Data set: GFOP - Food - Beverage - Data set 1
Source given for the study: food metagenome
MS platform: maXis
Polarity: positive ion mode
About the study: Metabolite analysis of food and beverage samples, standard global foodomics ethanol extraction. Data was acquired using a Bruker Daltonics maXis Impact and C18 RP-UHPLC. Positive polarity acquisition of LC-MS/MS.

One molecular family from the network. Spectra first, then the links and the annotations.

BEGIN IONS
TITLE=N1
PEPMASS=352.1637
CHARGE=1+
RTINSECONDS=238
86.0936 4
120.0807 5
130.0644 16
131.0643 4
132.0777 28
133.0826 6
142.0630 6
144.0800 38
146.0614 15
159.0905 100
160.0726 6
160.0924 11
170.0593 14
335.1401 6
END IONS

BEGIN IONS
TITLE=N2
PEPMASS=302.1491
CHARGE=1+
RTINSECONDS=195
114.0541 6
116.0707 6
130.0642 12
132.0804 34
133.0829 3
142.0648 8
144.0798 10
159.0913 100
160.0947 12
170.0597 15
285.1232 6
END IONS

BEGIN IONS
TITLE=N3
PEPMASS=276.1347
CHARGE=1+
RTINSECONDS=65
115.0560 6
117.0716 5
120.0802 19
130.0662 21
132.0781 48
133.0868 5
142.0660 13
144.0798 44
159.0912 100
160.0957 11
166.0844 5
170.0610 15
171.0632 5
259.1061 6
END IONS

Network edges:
N1 - N2: 50.0145 (+C4H2)
N2 - N3: 26.0144 (+C2H2)

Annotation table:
N1: [M+H]+ of Trp-Phe (C20H21N3O3); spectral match. C(c1ccccc1)C(NC(=O)C(N)Cc1c[nH]c2ccccc12)C(=O)O
N2: Level 3: C16H19N3O3 | [M+H]+ | trp-pro or isomer | NC(Cc1c[nH]c2ccccc12)C(=O)N1CCCC1C(=O)O
N3: Composition C14H18N3O3+; not identified further. This ion alone may not settle the call.
